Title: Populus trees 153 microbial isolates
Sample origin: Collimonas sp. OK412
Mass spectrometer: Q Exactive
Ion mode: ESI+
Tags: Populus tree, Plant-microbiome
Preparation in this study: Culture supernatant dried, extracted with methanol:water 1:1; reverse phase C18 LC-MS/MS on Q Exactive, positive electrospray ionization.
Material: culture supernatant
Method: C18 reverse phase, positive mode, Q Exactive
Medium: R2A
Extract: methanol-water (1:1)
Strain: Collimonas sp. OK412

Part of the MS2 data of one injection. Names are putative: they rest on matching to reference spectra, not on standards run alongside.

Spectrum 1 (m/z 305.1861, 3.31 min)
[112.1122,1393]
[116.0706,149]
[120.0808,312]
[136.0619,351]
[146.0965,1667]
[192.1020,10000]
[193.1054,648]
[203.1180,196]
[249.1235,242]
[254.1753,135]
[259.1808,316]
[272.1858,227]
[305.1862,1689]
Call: C17H25N2O3+; most likely C17H24N2O3 as [M+H]+. No structure assigned. (p = 0.77)

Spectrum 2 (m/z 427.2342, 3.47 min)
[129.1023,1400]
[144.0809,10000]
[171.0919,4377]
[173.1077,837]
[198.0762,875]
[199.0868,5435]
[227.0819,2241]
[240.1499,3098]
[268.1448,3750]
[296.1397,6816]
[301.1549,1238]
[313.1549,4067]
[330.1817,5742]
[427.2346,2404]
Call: C23H31N4O4+; most likely C23H30N4O4 as [M+H]+. No structure assigned. (p = 0.98)

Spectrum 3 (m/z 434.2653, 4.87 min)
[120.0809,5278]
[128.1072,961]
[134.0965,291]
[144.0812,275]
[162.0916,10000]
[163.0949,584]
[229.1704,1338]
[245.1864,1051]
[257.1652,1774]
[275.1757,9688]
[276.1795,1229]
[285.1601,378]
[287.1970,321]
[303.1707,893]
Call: Fragment formulas: 275.1757 C16H23N2O2+, 162.0916 C10H12NO+. C23H36N3O5+; most likely C23H35N3O5 as [M+H]+. No structure assigned. (p = 0.99)

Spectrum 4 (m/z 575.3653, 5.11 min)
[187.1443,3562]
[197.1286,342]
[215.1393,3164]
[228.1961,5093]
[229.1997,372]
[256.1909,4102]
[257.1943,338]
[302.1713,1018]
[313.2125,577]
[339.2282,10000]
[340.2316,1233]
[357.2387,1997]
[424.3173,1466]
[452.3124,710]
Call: C27H51N4O9+; most likely C27H50N4O9 as [M+H]+. No structure assigned. (p = 0.99)

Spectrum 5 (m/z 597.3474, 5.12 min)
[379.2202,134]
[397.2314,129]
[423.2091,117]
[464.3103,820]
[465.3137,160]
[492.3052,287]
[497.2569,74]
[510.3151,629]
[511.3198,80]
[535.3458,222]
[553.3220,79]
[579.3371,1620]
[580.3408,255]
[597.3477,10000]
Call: C27H50N4NaO9+; most likely C27H50N4O9 as [M+Na]+. No structure assigned. Another ion of the same compound would help confirm this. (p = 0.92)

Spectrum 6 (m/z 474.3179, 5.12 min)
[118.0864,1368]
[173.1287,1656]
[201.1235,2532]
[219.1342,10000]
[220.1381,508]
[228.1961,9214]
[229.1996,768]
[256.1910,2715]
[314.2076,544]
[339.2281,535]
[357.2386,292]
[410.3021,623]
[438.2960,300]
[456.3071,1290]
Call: C23H44N3O7+; most likely C23H43N3O7 as [M+H]+. No structure assigned. Class: Carboxylic acids and derivatives. (p = 0.98)

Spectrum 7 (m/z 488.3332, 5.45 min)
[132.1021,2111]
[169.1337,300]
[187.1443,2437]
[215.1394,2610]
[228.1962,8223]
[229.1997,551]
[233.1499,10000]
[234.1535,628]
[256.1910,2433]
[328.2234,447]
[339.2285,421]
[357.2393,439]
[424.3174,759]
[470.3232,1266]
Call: C24H46N3O7+; most likely C24H45N3O7 as [M+H]+. No structure assigned. Class: Polypeptides. (p = 1.00)

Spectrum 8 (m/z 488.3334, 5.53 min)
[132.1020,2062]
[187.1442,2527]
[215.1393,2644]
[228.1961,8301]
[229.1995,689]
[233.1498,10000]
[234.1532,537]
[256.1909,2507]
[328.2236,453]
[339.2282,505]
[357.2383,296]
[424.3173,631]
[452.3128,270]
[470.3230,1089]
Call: C24H46N3O7+; most likely C24H45N3O7 as [M+H]+. No structure assigned. Class: Polypeptides. (p = 1.00)

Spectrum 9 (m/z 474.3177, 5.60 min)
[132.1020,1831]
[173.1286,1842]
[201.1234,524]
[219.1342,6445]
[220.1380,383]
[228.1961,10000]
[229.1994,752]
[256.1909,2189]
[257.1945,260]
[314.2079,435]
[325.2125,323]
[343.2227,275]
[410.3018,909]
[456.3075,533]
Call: C23H44N3O7+; most likely C23H43N3O7 as [M+H]+. No structure assigned. Class: Carboxylic acids and derivatives. (p = 1.00)

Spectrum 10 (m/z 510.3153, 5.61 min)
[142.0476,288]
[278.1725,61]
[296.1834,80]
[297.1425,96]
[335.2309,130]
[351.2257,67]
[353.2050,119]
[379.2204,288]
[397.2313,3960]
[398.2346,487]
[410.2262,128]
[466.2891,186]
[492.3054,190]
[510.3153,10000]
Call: C24H45N3NaO7+; most likely C24H45N3O7 as [M+Na]+. No structure assigned. Class: Polypeptides. Another ion of the same compound would help confirm this. (p = 0.93)

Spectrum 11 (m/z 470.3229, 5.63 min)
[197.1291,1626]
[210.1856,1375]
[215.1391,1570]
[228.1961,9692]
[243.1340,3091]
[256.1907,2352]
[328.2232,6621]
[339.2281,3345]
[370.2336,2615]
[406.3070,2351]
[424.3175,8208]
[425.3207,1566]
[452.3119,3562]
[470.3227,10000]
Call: Ion formula C24H44N3O6+; adduct and structure open. (p = 1.00)

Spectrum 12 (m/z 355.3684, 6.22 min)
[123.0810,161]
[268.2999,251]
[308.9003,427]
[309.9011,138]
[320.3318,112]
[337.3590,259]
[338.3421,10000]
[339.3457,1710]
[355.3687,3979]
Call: C22H47N2O+; most likely C22H46N2O as [M+H]+. No structure assigned. (p = 0.88).
Chance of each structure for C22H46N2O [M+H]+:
4-amino-N-octadecylbutanamide, CCCCCCCCCCCCCCCCCCNC(=O)CCCN: 0.10
N-(2-aminoethyl)icosanamide, CCCCCCCCCCCCCCCCCCCC(=O)NCCN: 0.08
CCCCCCCCCCCCCCCCC(=O)NCCCCCN (in silico): 0.03
none of these: 0.79

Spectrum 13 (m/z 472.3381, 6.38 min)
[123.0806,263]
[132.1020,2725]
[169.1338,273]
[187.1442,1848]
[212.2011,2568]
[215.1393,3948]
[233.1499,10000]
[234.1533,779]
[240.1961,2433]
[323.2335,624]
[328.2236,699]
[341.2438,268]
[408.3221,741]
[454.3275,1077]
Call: C24H46N3O6+; most likely C24H45N3O6 as [M+H]+. No structure assigned. (p = 1.00)

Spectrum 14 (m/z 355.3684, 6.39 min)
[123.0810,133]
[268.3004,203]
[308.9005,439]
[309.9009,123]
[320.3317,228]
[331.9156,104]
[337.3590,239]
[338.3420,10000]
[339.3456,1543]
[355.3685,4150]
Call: C22H47N2O+; most likely C22H46N2O as [M+H]+. No structure assigned. (p = 0.86).
Chance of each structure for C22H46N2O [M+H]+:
4-amino-N-octadecylbutanamide, CCCCCCCCCCCCCCCCCCNC(=O)CCCN: 0.09
N-(2-aminoethyl)icosanamide, CCCCCCCCCCCCCCCCCCCC(=O)NCCN: 0.07
CCCCCCCCCCCCCCCCC(=O)NCCCCCN (in silico): 0.03
CCCCCCCCCCCCCCCCCCC(=O)NCCCN (in silico): 0.03
none of these: 0.78

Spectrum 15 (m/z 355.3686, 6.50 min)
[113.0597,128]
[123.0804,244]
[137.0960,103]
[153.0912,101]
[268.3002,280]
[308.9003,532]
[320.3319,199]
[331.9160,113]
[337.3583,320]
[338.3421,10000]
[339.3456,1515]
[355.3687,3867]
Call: C22H47N2O+; most likely C22H46N2O as [M+H]+. No structure assigned. (p = 0.84).
Chance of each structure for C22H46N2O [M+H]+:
4-amino-N-octadecylbutanamide, CCCCCCCCCCCCCCCCCCNC(=O)CCCN: 0.07
N-(2-aminoethyl)icosanamide, CCCCCCCCCCCCCCCCCCCC(=O)NCCN: 0.05
CCCCCCCCCCCCCCCCC(=O)NCCCCCN (in silico): 0.04
CCCCCCCCCCCCCCCCCCC(=O)NCCCN (in silico): 0.03
none of these: 0.81

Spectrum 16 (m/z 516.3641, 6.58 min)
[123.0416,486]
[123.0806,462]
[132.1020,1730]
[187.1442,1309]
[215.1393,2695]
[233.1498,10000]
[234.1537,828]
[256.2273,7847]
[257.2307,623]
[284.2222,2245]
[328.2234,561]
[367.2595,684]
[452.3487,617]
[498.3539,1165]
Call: C26H50N3O7+; most likely C26H49N3O7 as [M+H]+. No structure assigned. (p = 1.00)

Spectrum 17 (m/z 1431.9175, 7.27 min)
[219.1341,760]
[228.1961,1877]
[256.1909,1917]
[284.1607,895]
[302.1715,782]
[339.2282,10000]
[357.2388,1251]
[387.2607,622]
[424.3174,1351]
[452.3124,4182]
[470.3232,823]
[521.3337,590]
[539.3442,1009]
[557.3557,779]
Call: Unassigned.

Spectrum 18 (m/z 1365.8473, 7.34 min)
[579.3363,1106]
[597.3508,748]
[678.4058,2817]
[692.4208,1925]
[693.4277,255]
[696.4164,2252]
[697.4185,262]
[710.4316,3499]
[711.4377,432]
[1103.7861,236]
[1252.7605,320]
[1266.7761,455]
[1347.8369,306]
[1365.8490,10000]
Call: Unassigned.

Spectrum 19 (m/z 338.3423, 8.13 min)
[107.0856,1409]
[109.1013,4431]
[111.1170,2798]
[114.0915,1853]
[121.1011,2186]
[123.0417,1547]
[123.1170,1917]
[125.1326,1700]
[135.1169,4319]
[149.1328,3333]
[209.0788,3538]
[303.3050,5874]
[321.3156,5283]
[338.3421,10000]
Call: Main product ions: 321.3156 C22H41O+, 303.3050 C22H39+. Ion formula C22H44NO+; adduct and structure open. (p = 1.00)

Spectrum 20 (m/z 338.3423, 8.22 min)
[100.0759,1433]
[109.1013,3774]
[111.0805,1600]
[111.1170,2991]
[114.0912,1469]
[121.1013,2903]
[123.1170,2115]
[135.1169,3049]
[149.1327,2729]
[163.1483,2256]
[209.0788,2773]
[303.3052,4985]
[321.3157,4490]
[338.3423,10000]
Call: [M+H]+ of C22H43NO. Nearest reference: FA 22:1 amide; the fit is partial.

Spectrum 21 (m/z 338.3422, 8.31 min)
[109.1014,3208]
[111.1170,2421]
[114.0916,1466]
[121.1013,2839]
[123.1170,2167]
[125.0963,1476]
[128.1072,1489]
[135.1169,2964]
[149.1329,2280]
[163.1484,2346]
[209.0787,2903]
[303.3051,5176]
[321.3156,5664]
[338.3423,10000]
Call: Tentative: FA 22:1 amide (C22H43NO, [M+H]+). The chain is known only by its carbons and double bonds.

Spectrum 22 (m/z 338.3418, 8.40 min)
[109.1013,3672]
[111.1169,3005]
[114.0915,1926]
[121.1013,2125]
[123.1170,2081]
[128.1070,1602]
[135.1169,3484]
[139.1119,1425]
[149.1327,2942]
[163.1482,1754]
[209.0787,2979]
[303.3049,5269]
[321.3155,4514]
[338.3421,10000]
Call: Level 3: C22H43NO | [M+H]+ | FA 22:1 amide or isomer.

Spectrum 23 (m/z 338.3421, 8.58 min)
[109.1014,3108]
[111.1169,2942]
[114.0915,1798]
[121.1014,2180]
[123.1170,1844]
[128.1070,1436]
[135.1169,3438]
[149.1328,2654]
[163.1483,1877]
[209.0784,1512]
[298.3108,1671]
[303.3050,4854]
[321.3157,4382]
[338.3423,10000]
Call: Neutral losses: H3N (ammonia) to 321.3157. Tentative: FA 22:1 amide (C22H43NO, [M+H]+).

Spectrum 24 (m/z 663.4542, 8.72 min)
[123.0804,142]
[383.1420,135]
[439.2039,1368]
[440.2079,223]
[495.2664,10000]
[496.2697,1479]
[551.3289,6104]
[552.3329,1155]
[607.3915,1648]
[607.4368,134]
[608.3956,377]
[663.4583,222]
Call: Peaks explained: 551.3289 C34H48O4P+, 495.2664 C30H40O4P+. Tris(2,4-di-tert-butylphenyl)phosphate, C42H63O4P, [M+H]+, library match (level 2). SMILES CC(C)(C)c1ccc(OP(=O)(Oc2ccc(C(C)(C)C)cc2C(C)(C)C)Oc2ccc(C(C)(C)C)cc2C(C)(C)C)c(C(C)(C)C)c1. Belongs to Organic acids and derivatives > Organic phosphoric acids and derivatives.

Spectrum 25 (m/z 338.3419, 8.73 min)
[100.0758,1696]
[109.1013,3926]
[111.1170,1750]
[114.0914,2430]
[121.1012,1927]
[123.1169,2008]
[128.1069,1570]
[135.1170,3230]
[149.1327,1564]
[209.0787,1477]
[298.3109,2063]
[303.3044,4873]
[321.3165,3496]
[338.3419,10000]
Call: C22H43NO, [M+H]+: FA 22:1 amide or an isomer (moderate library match). Double-bond position and branching are not determined.

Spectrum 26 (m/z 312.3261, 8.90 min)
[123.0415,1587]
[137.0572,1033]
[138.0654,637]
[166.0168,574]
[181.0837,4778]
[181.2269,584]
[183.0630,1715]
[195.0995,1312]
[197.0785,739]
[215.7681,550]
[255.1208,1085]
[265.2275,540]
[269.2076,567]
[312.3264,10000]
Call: Unassigned.

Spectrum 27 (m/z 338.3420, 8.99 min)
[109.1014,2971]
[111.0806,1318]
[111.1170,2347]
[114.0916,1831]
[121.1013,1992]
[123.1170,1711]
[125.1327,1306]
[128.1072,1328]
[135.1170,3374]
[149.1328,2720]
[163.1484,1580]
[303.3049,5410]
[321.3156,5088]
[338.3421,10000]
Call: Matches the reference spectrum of FA 22:1 amide: C22H43NO, ion [M+H]+.

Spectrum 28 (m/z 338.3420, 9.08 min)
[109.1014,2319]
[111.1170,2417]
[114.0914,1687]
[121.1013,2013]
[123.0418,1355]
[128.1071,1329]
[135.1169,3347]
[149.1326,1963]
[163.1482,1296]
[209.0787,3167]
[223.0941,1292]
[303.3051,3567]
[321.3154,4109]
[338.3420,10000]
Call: Fragment formulas: 321.3154 C22H41O+, 303.3051 C22H39+, 135.1169 C10H15+, 111.1170 C8H15+. C22H43NO, [M+H]+: FA 22:1 amide or an isomer (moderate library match). (fatty acid amide)

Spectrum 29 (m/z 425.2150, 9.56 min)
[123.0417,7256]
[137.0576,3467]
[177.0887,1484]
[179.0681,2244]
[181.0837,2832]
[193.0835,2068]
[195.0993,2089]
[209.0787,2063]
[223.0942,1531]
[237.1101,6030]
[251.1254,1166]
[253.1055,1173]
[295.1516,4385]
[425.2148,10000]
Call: C20H34NaO8+; most likely C20H34O8 as [M+Na]+. No structure assigned. (p = 0.92)

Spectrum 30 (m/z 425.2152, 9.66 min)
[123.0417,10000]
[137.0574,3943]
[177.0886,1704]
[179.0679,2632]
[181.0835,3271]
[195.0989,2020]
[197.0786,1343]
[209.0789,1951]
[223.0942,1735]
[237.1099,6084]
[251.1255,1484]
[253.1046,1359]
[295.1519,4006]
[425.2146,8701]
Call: C20H34NaO8+; most likely C20H34O8 as [M+Na]+. No structure assigned. (p = 0.92)
